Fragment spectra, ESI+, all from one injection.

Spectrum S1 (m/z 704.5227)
+++ [over 50%] | 563.5149 [C33H72O4P+]
+ [up to 15%] | 81.0710 / 83.0866 / 89.0610 / 93.0712 / 95.0869 / 97.1024 / 107.0866 / 109.1028 / 121.1030 / 123.1187 / 133.0881 / 135.1187 / 149.1349 / 251.2420 / 282.2848 / 294.2852 / 313.2797 / 325.2809 / 563.3593
Result: Composition C38H75NO8P+; not identified further. It comes off at 9.4 min.

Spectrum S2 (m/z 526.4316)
+++ [over 50%] | 89.0593 / 133.0855 / 327.2012 [C14H31O8+]
+ [up to 15%] | 87.0439 / 177.1118 / 183.1743 [C12H23O+] / 221.1381 / 239.1487 [C10H23O6+] / 283.1768
Result: C27H60NO8+; most likely C27H56O8 as [M+NH4]+. No structure assigned. It comes off at 9.5 min.
Ranked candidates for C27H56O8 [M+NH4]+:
- 19% CCCCCCCCCCCCCOCCOCCOCCOCCOCCOCCOCCO
- 10% CCCCCCCCCCCC(C)OCCOCCOCCOCCOCCOCCOCCO (in silico)
- 71% none of these

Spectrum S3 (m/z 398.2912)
+++ [over 50%] | 128.0703 [C6H10NO2+]
++ [15 to 50%] | 82.0648 [C5H8N+] / 83.0488 [C5H7O+] / 84.0441 [C4H6NO+] / 110.0598 [C6H8NO+] / 111.0438 [C6H7O2+] / 254.2481 [C16H32NO+]
+ [up to 15%] | 67.0540 [C5H7+] / 69.0696 [C5H9+] / 70.0648 [C4H8N+] / 81.0696 [C6H9+] / 83.0852 [C6H11+] / 86.0598 [C4H8NO+] / 95.0853 [C7H11+] / 97.1009 [C7H13+] / 98.0597 [C5H8NO+] / 100.0754 [C5H10NO+] / 121.1009 [C9H13+] / 135.1167 [C10H15+] / 219.2110 [C16H27+] / 237.2215 [C16H29O+] / 364.2857
Result: Composition C22H40NO5+; not identified further. It comes off at 9.5 min.

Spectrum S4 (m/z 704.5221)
+++ [over 50%] | 563.5147 [C33H72O4P+]
+ [up to 15%] | 81.0710 / 83.0866 / 85.1021 / 89.0609 / 93.0712 / 95.0868 / 97.1025 / 109.1026 / 121.1029 / 133.0882 / 135.1189 / 149.1344 / 294.2849 / 313.2783 / 325.2758 / 550.4282 / 563.3591
Result: Composition C38H75NO8P+; not identified further. It comes off at 9.5 min.

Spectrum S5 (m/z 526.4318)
+++ [over 50%] | 89.0593 / 133.0854 / 327.2012 [C14H31O8+]
+ [up to 15%] | 87.0440 / 177.1118 / 183.1742 [C12H23O+] / 221.1380 / 239.1478 / 283.1753 [C12H27O7+] / 526.4282 [precursor]
Result: C27H60NO8+; most likely C27H56O8 as [M+NH4]+. No structure assigned. It comes off at 9.6 min.
Ranked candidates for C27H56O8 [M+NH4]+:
- 19% CCCCCCCCCCCCCOCCOCCOCCOCCOCCOCCOCCO
- 10% CCCCCCCCCCCC(C)OCCOCCOCCOCCOCCOCCOCCO (in silico)
- 71% none of these

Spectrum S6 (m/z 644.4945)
+++ [over 50%] | 89.0595 [C4H9O2+] / 133.0858 [C6H13O3+]
++ [15 to 50%] | 459.2818 [C20H43O11+]
+ [up to 15%] | 87.0438 [C4H7O2+] / 112.8640 / 175.0962 / 177.1123 [C8H17O4+] / 221.1385 / 221.2263 / 236.7345 / 283.1774 / 302.1405 / 327.2043 / 415.2524 [C18H39O10+]
Result: C32H70NO11+; most likely C32H66O11 as [M+NH4]+. No structure assigned. It comes off at 9.6 min.
Ranked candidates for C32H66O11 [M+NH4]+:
- 37% CCCCCCCCCCCCOCCOCCOCCOCCOCCOCCOCCOCCOCCOCCO
- 6% CC(C)CC(C)CC(CC(C)C)OCCOCCOCCOCCOCCOCCOCCOCCOCCOCCO
- 4% CCCCCCCCCCC(C)OCCOCCOCCOCCOCCOCCOCCOCCOCCOCCO (in silico)
- 53% none of these

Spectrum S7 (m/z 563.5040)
+++ [over 50%] | 81.0695 [C6H9+] / 95.0852 [C7H11+] / 563.5037 [precursor]
++ [15 to 50%] | 83.0851 [C6H11+] / 85.1008 [C6H13+] / 97.1008 [C7H13+] / 109.1008 [C8H13+] / 121.1008 [C9H13+] / 123.1164 [C9H15+] / 135.1164 [C10H15+] / 251.2370 [C17H31O+]
+ [up to 15%] | 79.0539 [C6H7+] / 93.0695 [C7H9+] / 107.0854 [C8H11+] / 111.1164 [C8H15+] / 125.1322 / 137.1322 [C10H17+] / 149.1321 [C11H17+] / 151.1478 [C11H19+] / 163.1481 [C12H19+] / 233.2267 [C17H29+] / 239.2372 [C16H31O+]
Result: Composition C36H67O4+; not identified further. It comes off at 9.6 min.

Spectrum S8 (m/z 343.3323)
+++ [over 50%] | 70.0650 [C4H8N+] / 296.2953 [C19H38NO+ (CH5NO lost)]
++ [15 to 50%] | 88.0755 [C4H10NO+] / 325.3217 [C20H41N2O+ (H2O lost)]
+ [up to 15%] | 71.0683 / 87.0915 / 95.0854 / 105.1021 / 115.0864 [C5H11N2O+] / 116.0899 / 117.0912 / 326.3057
Result: C20H43N2O2+; most likely C20H42N2O2 as [M+H]+. No structure assigned. It comes off at 9.6 min.

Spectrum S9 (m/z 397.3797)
+++ [over 50%] | 152.1435 [C10H18N+]
++ [15 to 50%] | 70.0649 [C4H8N+] / 114.1275 [C7H16N+] / 170.1542 [C10H20NO+] / 268.2647 [C17H34NO+]
+ [up to 15%] | 68.0492 / 74.0601 / 81.0698 / 84.0804 [C5H10N+] / 86.0598 [C4H8NO+] / 88.0754 [C4H10NO+] / 95.0850 / 102.1278 / 112.1120 [C7H14N+] / 163.0386 / 169.1703 / 298.2757 / 379.3707 / 397.3818 [precursor]
Result: Composition C24H49N2O2+; not identified further. It comes off at 9.6 min.

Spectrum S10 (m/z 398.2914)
+++ [over 50%] | 144.0656 [C6H10NO3+]
++ [15 to 50%] | 96.0443 [C5H6NO+] / 126.0549 [C6H8NO2+]
+ [up to 15%] | 69.0698 / 70.0651 / 71.0488 / 80.0493 / 81.0334 [C5H5O+] / 83.0854 / 84.0442 [C4H6NO+] / 95.0854 / 97.0285 / 97.1011 / 98.0598 [C5H8NO+] / 99.0440 / 101.0236 / 108.0444 [C6H6NO+] / 109.0284 [C6H5O2+] / 152.1434 [C10H18N+] / 153.1470 / 332.2603 / 350.2707 [C21H36NO3+ (CH4O2 lost)]
Result: Composition C22H40NO5+; not identified further. It comes off at 9.6 min.
Ranked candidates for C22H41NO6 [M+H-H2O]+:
- 11% CCCCCCCCCCCCCC=CC(=O)NC(C=O)C(O)C(O)C(O)CO
- 89% none of these

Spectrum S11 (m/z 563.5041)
+++ [over 50%] | 81.0695 [C6H9+] / 95.0851 [C7H11+] / 563.5034 [precursor]
++ [15 to 50%] | 83.0851 [C6H11+] / 85.1007 [C6H13+] / 97.1007 [C7H13+] / 109.1007 [C8H13+] / 121.1007 [C9H13+] / 123.1163 [C9H15+] / 135.1165 [C10H15+] / 251.2368 [C17H31O+]
+ [up to 15%] | 79.0538 [C6H7+] / 93.0694 [C7H9+] / 99.0798 [C6H11O+] / 107.0852 [C8H11+] / 111.1165 [C8H15+] / 137.1320 [C10H17+] / 149.1322 [C11H17+] / 151.1479 [C11H19+] / 163.1480 [C12H19+] / 233.2266 [C17H29+] / 239.2368 [C16H31O+]
Result: Composition C36H67O4+; not identified further. It comes off at 9.7 min.

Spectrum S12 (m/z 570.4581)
+++ [over 50%] | 89.0593 [C4H9O2+] / 133.0854 [C6H13O3+]
++ [15 to 50%] | 371.2274 [C16H35O9+]
+ [up to 15%] | 87.0435 [C4H7O2+] / 177.1118 [C8H17O4+] / 183.1739 / 283.1759 / 327.2003 [C14H31O8+] / 570.4555 [precursor]
Result: C29H64NO9+; most likely C29H60O9 as [M+NH4]+. No structure assigned. It comes off at 9.7 min.
Ranked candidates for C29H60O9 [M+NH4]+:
- 26% CCCCCCCCCCCC(C)OCCOCCOCCOCCOCCOCCOCCOCCO
- 14% CCCCCCCCCCCCCOCCOCCOCCOCCOCCOCCOCCOCCO
- 4% CCCCCCCCCCC(CC)OCCOCCOCCOCCOCCOCCOCCOCCO (in silico)
- 3% CCCCCCC(CCCCCC)OCCOCCOCCOCCOCCOCCOCCOCCO (in silico)
- 53% none of these

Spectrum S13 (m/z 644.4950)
+++ [over 50%] | 89.0597 [C4H9O2+] / 133.0862 [C6H13O3+]
++ [15 to 50%] | 459.2832
+ [up to 15%] | 87.0442 [C4H7O2+] / 121.0647 [C8H9O+] / 131.0706 / 177.1126 [C8H17O4+] / 221.1397 / 239.1492 / 283.1740 [C12H27O7+] / 327.2020 / 371.2282 / 415.2533 / 512.7800 / 576.9501
Result: C32H70NO11+; most likely C32H66O11 as [M+NH4]+. No structure assigned. It comes off at 9.7 min.
Ranked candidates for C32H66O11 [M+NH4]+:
- 37% CCCCCCCCCCCCOCCOCCOCCOCCOCCOCCOCCOCCOCCOCCO
- 6% CC(C)CC(C)CC(CC(C)C)OCCOCCOCCOCCOCCOCCOCCOCCOCCOCCO
- 4% CCCCCCCCCCC(C)OCCOCCOCCOCCOCCOCCOCCOCCOCCOCCO (in silico)
- 53% none of these

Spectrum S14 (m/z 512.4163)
+++ [over 50%] | 89.0596 [C4H9O2+] / 133.0860 [C6H13O3+]
++ [15 to 50%] | 327.2027 [C14H31O8+]
+ [up to 15%] | 151.0962 / 177.1124 [C8H17O4+] / 195.1229 / 197.7853 / 221.1365 / 231.9540 / 239.1481 [C10H23O6+] / 283.1766 / 318.3429 / 327.2420 / 346.6943 / 388.2580 / 405.2594
Result: C26H58NO8+; most likely C26H54O8 as [M+NH4]+. No structure assigned. It comes off at 9.7 min.
Ranked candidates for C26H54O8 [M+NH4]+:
- 30% Dodecylheptaglycol, CCCCCCCCCCCCOCCOCCOCCOCCOCCOCCOCCO
- 5% CCCCCCCCCCC(C)OCCOCCOCCOCCOCCOCCOCCO (in silico)
- 65% none of these

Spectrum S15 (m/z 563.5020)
+++ [over 50%] | 81.0695 [C6H9+] / 95.0851 [C7H11+] / 563.5035 [precursor]
++ [15 to 50%] | 83.0851 [C6H11+] / 97.1008 [C7H13+] / 109.1008 [C8H13+] / 121.1008 [C9H13+] / 123.1164 [C9H15+] / 135.1165 [C10H15+] / 251.2368 [C17H31O+]
+ [up to 15%] | 79.0538 [C6H7+] / 85.0647 [C5H9O+] / 85.1008 [C6H13+] / 93.0695 [C7H9+] / 107.0851 [C8H11+] / 111.1164 [C8H15+] / 137.1323 [C10H17+] / 149.1321 [C11H17+] / 151.1475 [C11H19+] / 163.1478 [C12H19+] / 233.2263 [C17H29+] / 239.2370 [C16H31O+]
Result: C36H67O4+; most likely C36H68O5 as [M+H-H2O]+. No structure assigned. Class: Glycerolipids. It comes off at 9.8 min.

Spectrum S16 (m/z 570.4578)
+++ [over 50%] | 89.0594 [C4H9O2+] / 133.0856 [C6H13O3+]
++ [15 to 50%] | 371.2282 [C16H35O9+]
+ [up to 15%] | 87.0437 [C4H7O2+] / 177.1120 [C8H17O4+] / 221.1384 [C10H21O5+] / 239.1496 / 283.1752 [C12H27O7+] / 286.3109 [C18H40NO+] / 327.2023
Result: C29H64NO9+; most likely C29H60O9 as [M+NH4]+. No structure assigned. Class: Organooxygen compounds. It comes off at 9.8 min.
Ranked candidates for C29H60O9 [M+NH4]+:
- 26% CCCCCCCCCCCC(C)OCCOCCOCCOCCOCCOCCOCCOCCO
- 14% CCCCCCCCCCCCCOCCOCCOCCOCCOCCOCCOCCOCCO
- 4% CCCCCCCCCCC(CC)OCCOCCOCCOCCOCCOCCOCCOCCO (in silico)
- 3% CCCCCCC(CCCCCC)OCCOCCOCCOCCOCCOCCOCCOCCO (in silico)
- 53% none of these

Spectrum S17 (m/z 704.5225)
+++ [over 50%] | 563.5148 [C33H72O4P+]
++ [15 to 50%] | 95.0869
+ [up to 15%] | 81.0710 / 83.0867 / 89.0610 / 97.1027 / 109.1029 / 121.1031 / 123.1188 / 133.0879 / 135.1190 / 282.2853 / 294.2855 / 313.2798 / 563.3598
Result: Composition C38H75NO8P+; not identified further. Class: Glycerophospholipids. It comes off at 9.8 min.

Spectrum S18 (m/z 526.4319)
+++ [over 50%] | 89.0596 / 133.0859 / 327.2014 [C14H31O8+]
+ [up to 15%] | 87.0440 / 177.1123 / 183.1746 / 221.1383 / 239.1486 / 283.1753 [C12H27O7+]
Result: C27H60NO8+; most likely C27H56O8 as [M+NH4]+. No structure assigned. It comes off at 9.8 min.
Ranked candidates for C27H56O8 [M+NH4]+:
- 19% CCCCCCCCCCCCCOCCOCCOCCOCCOCCOCCOCCO
- 10% CCCCCCCCCCCC(C)OCCOCCOCCOCCOCCOCCOCCO (in silico)
- 71% none of these

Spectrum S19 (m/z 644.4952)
+++ [over 50%] | 89.0597 [C4H9O2+] / 133.0861 [C6H13O3+]
++ [15 to 50%] | 459.2829
+ [up to 15%] | 87.0441 [C4H7O2+] / 131.0703 / 177.1128 [C8H17O4+] / 239.1494 / 283.1767 / 371.2262 / 415.2565
Result: C32H70NO11+; most likely C32H66O11 as [M+NH4]+. No structure assigned. It comes off at 9.8 min.
Ranked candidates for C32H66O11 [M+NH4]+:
- 37% CCCCCCCCCCCCOCCOCCOCCOCCOCCOCCOCCOCCOCCOCCO
- 6% CC(C)CC(C)CC(CC(C)C)OCCOCCOCCOCCOCCOCCOCCOCCOCCOCCO
- 4% CCCCCCCCCCC(C)OCCOCCOCCOCCOCCOCCOCCOCCOCCOCCO (in silico)
- 53% none of these

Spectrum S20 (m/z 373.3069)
+++ [over 50%] | 70.0650 [C4H8N+] / 128.0706 [C6H10NO2+]
++ [15 to 50%] | 145.0973 [C6H13N2O2+]
+ [up to 15%] | 95.0858 / 116.0704 [C5H10NO2+] / 163.1082 / 268.2653 / 280.2647 [C18H34NO+ (C2H7NO3 lost)] / 284.2680 / 355.2972 [C20H39N2O3+ (H2O lost)]
Result: C20H41N2O4+; most likely C20H40N2O4 as [M+H]+. No structure assigned. It comes off at 9.8 min.

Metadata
Source: Burkholderia
MS platform: Orbitrap ID-X
Medium: M20
Extract: butanol
Method: Orbitrap ID-X LC-MS/MS
Study: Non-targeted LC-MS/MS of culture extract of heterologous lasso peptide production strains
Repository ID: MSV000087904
